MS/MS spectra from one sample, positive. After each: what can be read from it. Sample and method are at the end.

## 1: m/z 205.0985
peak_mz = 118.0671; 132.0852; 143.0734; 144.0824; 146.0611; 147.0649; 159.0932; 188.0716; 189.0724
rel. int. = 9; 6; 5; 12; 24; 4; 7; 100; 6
ion = -; -; -; C10H10N+; C9H8NO+; -; C10H11N2+; C11H10NO2+; -
Call: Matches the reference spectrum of Tryptophan. Formula C11H12N2O2, ion [M+H]+, structure NC(Cc1c[nH]c2ccccc12)C(=O)O. The isomer O=C(O)CNCc1c[nH]c2ccccc12 fits about as well. Retention time: 57 s.

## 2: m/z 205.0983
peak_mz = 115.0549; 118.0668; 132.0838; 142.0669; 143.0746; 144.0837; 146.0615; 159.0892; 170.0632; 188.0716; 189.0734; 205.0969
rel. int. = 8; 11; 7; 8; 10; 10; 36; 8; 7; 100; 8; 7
ion = C9H7+; -; -; C10H8N+; -; -; C9H8NO+; -; -; C11H10NO2+; -; C11H13N2O2+ precursor
Call: Tryptophan, C11H12N2O2, [M+H]+, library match (level 2). SMILES NC(Cc1c[nH]c2ccccc12)C(=O)O Alternative with the same formula: O=C(O)CNCc1c[nH]c2ccccc12. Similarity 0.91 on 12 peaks. Retention time: 58 s.

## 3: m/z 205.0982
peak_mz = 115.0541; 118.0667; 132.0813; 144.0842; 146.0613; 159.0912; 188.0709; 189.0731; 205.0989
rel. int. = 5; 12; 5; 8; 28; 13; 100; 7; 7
ion = -; C8H8N+; C9H10N+; -; C9H8NO+; -; C11H10NO2+; -; C11H13N2O2+ precursor
Call: Level 2: Tryptophan | C11H12N2O2 | [M+H]+ | NC(Cc1c[nH]c2ccccc12)C(=O)O Could also be O=C(O)CNCc1c[nH]c2ccccc12. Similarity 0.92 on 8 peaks. Retention time: 59 s.

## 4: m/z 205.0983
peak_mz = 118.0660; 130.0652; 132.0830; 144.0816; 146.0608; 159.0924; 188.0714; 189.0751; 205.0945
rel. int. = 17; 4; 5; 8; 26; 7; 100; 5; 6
ion = C8H8N+; C9H8N+; -; C10H10N+; C9H8NO+; C10H11N2+; C11H10NO2+; -; -
Call: Putatively Tryptophan (C11H12N2O2, [M+H]+): NC(Cc1c[nH]c2ccccc12)C(=O)O The isomer O=C(O)CNCc1c[nH]c2ccccc12 fits about as well. Retention time: 60 s.

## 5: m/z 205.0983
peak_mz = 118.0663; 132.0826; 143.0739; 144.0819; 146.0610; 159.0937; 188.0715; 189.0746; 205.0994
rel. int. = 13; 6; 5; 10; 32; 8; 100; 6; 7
ion = C8H8N+; -; -; C10H10N+; C9H8NO+; -; C11H10NO2+; -; C11H13N2O2+ precursor
Call: Tryptophan, C11H12N2O2, [M+H]+, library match (level 2). SMILES NC(Cc1c[nH]c2ccccc12)C(=O)O Ambiguous: O=C(O)CNCc1c[nH]c2ccccc12 fits too. Retention time: 69 s.

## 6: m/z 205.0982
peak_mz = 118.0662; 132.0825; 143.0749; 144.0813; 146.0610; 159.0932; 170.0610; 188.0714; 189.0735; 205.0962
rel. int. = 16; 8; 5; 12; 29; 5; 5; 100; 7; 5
ion = C8H8N+; C9H10N+; -; C10H10N+; C9H8NO+; C10H11N2+; C11H8NO+; C11H10NO2+; -; C11H13N2O2+ precursor
Call: Putatively Tryptophan (C11H12N2O2, [M+H]+): NC(Cc1c[nH]c2ccccc12)C(=O)O The isomer O=C(O)CNCc1c[nH]c2ccccc12 fits about as well. Retention time: 70 s.

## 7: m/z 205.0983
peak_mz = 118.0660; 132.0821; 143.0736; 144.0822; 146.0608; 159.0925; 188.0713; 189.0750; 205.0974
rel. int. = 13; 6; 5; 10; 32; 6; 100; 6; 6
ion = C8H8N+; C9H10N+; -; C10H10N+; C9H8NO+; C10H11N2+; C11H10NO2+; -; C11H13N2O2+ precursor
Call: Putatively Tryptophan (C11H12N2O2, [M+H]+): NC(Cc1c[nH]c2ccccc12)C(=O)O Ambiguous: O=C(O)CNCc1c[nH]c2ccccc12 fits too. Retention time: 71 s.

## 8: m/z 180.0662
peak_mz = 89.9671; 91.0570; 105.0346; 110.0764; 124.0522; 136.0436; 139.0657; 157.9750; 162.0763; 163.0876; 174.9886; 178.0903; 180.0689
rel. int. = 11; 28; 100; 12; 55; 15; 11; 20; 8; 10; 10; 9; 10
ion = -; -; C7H5O+; -; C7H8O2+•; -; -; -; -; -; -; -; -
Call: The ion is C9H10NO3+. Retention time: 71 s.

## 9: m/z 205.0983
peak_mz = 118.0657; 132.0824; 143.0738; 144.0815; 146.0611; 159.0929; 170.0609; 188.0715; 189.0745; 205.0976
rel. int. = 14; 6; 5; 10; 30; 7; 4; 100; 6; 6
ion = C8H8N+; C9H10N+; -; C10H10N+; C9H8NO+; C10H11N2+; C11H8NO+; C11H10NO2+; -; C11H13N2O2+ precursor
Call: Tryptophan, C11H12N2O2, [M+H]+, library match (level 2). SMILES NC(Cc1c[nH]c2ccccc12)C(=O)O The isomer O=C(O)CNCc1c[nH]c2ccccc12 fits about as well. Retention time: 72 s.

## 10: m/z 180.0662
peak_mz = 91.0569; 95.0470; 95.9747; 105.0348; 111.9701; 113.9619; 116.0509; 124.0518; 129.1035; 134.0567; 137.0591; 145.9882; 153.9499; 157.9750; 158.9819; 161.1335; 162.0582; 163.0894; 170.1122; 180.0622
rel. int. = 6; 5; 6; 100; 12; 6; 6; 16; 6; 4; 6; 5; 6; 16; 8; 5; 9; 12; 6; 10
ion = -; -; -; C7H5O+; -; -; C8H6N+; C7H8O2+•; -; -; -; -; -; -; -; -; -; -; -; -
Call: The ion is C9H10NO3+. Likely class: Benzene and substituted derivatives. Retention time: 73 s.

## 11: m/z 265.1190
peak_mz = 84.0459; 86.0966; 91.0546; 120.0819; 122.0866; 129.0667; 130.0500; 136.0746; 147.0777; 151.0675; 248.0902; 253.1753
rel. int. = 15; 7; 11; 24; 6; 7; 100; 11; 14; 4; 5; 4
ion = -; -; C7H7+; -; -; C5H9N2O2+; C5H8NO3+; -; C5H11N2O3+; -; -; -
Call: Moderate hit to Phenylacetylglutamine, N=C(O)CCC(N=C(O)Cc1ccccc1)C(=O)O; C13H16N2O4 as [M+H]+. The formula is firmer than the structure. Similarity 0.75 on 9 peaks. Retention time: 77 s.

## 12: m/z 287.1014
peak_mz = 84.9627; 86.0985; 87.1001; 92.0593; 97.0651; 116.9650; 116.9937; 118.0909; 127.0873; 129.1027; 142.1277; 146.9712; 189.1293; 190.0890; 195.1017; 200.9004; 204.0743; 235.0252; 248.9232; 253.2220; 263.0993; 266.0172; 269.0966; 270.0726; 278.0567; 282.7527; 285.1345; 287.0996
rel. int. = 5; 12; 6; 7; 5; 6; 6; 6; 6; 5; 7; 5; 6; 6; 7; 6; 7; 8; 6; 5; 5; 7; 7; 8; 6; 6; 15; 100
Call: Unassigned. Retention time: 84 s.

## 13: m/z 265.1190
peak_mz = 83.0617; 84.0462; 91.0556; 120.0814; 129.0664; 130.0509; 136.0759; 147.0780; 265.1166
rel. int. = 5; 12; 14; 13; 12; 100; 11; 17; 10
ion = C4H7N2+; -; C7H7+ benzyl/tropylium; -; C5H9N2O2+; C5H8NO3+; C8H10NO+; C5H11N2O3+; -
Call: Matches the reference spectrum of Phenylacetylglutamine. Formula C13H16N2O4, ion [M+H]+, structure C(CC(N=C(O)Cc1ccccc1)C(=O)O)C(=N)O. Retention time: 90 s.

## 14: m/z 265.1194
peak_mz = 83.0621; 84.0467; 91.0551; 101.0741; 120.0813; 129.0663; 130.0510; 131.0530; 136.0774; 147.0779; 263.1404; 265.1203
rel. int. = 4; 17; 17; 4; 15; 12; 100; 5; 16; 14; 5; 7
ion = -; -; C7H7+ benzyl/tropylium; -; -; C5H9N2O2+; C5H8NO3+; -; C8H10NO+; C5H11N2O3+; -; C13H17N2O4+ precursor
Call: [M+H]+, C13H16N2O4, N=C(O)CCC(N=C(O)Cc1ccccc1)C(=O)O, Phenylacetylglutamine [level 2]. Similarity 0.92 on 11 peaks. Retention time: 92 s.

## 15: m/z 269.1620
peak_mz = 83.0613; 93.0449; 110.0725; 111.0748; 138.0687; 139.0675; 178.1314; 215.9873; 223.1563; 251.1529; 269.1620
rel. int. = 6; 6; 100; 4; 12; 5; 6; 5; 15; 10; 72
ion = C4H7N2+; C5H5N2+; C5H8N3+; -; C8H10O2+•; -; -; -; C11H19N4O+; C12H19N4O2+; C12H21N4O3+ precursor
Call: Tentative: Histidinyl-Isoleucine (C12H20N4O3, [M+H]+), CCC(C)C(NC(=O)C(N)Cc1c[nH]cn1)C(=O)O, or a close isomer. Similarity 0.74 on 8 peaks. Retention time: 100 s.

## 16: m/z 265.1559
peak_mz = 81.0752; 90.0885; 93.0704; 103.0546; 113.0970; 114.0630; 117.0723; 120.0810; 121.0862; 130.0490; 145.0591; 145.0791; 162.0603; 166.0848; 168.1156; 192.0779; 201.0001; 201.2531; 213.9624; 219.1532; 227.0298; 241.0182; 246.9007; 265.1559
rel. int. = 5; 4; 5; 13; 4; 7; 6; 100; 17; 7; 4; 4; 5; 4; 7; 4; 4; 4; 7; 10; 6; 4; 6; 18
ion = -; -; C7H9+; C8H7+; C7H13O+; -; -; C8H10N+; -; -; -; -; -; -; -; -; -; -; -; -; -; -; -; C14H21N2O3+ precursor
Call: Ion C14H21N2O3+, likely [M+H]+ of C14H20N2O3; structure open. Likely class: Carboxylic acids and derivatives. Retention time: 122 s.
Structure candidates for C14H20N2O3 [M+H]+, most likely first: Phenylalanylvaline, CC(C)C(NC(=O)C(N)Cc1ccccc1)C(=O)O 15%; other 85%

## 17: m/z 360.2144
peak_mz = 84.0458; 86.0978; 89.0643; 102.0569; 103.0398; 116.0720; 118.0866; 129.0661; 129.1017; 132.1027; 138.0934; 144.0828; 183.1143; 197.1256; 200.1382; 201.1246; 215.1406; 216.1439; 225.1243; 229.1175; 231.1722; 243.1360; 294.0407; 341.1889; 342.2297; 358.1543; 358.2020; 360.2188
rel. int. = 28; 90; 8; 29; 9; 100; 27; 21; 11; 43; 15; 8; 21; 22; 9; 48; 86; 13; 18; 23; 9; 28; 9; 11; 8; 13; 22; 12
ion = C4H6NO+; C5H12N+; -; -; C4H7O3+; C5H10NO2+; C5H12NO2+; C5H9N2O2+; -; C6H14NO2+; -; -; C9H15N2O2+; -; -; C9H17N2O3+; C10H19N2O3+; -; C11H17N2O3+; -; C11H23N2O3+; C11H19N2O4+; -; -; -; -; -; C16H30N3O6+ precursor
Call: Ion C16H30N3O6+, likely [M+H]+ of C16H29N3O6; structure open. Retention time: 137 s.

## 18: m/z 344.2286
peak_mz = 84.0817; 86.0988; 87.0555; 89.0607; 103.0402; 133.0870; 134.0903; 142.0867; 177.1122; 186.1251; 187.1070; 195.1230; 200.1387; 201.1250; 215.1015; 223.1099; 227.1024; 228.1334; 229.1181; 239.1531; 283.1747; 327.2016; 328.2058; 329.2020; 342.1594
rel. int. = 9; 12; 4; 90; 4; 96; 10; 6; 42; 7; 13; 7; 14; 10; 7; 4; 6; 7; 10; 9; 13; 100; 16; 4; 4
ion = -; -; -; C4H9O2+; C4H7O3+; C6H13O3+; -; -; C8H17O4+; -; -; C8H19O5+; -; -; -; -; -; -; -; -; -; C14H31O8+; -; -; -
Call: heptaethylene glycol, OCCOCCOCCOCCOCCOCCOCCO; C14H30O8, [M+NH4]+. No standard was run. Retention time: 141 s.
Structure candidates for C14H30O8 [M+NH4]+, most likely first: heptaethylene glycol, OCCOCCOCCOCCOCCOCCOCCO 91%; other 9%

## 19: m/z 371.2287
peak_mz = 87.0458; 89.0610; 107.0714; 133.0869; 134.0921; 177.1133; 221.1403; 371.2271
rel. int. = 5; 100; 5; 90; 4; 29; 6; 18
ion = -; C4H9O2+; C4H11O3+; C6H13O3+; -; C8H17O4+; C10H21O5+; C16H35O9+ precursor
Call: The ion is C16H35O9+. Retention time: 144 s.

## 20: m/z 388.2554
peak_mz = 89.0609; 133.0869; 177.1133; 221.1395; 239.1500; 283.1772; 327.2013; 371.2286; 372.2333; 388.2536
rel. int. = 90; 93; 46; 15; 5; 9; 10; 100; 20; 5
ion = C4H9O2+; C6H13O3+; C8H17O4+; -; C10H23O6+; C12H27O7+; C14H31O8+; C16H35O9+; -; C16H38NO9+ precursor
Call: Octaethylene glycol, OCCOCCOCCOCCOCCOCCOCCOCCO; C16H34O9, [M+NH4]+. No standard was run. Retention time: 144 s.
Structure candidates for C16H34O9 [M+NH4]+, most likely first: Octaethylene glycol, OCCOCCOCCOCCOCCOCCOCCOCCO 90%; other 10%

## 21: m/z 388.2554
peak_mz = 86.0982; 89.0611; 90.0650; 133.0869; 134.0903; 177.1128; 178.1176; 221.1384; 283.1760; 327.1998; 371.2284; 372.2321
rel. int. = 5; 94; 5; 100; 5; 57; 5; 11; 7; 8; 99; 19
ion = -; C4H9O2+; -; C6H13O3+; -; C8H17O4+; -; -; C12H27O7+; -; C16H35O9+; -
Call: Octaethylene glycol, OCCOCCOCCOCCOCCOCCOCCOCCO; C16H34O9, [M+NH4]+. No standard was run. Retention time: 145 s.
Structure candidates for C16H34O9 [M+NH4]+, most likely first: Octaethylene glycol, OCCOCCOCCOCCOCCOCCOCCOCCO 90%; other 10%

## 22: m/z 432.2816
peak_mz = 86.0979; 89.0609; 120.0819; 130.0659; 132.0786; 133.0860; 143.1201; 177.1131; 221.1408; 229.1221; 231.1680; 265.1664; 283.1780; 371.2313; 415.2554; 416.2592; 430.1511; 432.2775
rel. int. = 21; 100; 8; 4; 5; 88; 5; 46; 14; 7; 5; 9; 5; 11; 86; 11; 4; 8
ion = -; C4H9O2+; -; -; -; C6H13O3+; -; C8H17O4+; C10H21O5+; -; -; -; C12H27O7+; C16H35O9+; C18H39O10+; -; -; -
Call: The ion is C18H42NO10+. Retention time: 145 s.

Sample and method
Sample origin: Homo sapiens
Mass spectrometer: maXis
Preparation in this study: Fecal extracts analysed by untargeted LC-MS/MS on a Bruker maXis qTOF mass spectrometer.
Method: maXis qTOF LC-MS/MS
Plant types per week: fewer than 5
Material: feces
Project: Feature-Based Molecular Networking Workshop - American Gut subset with metadata for plant consumption
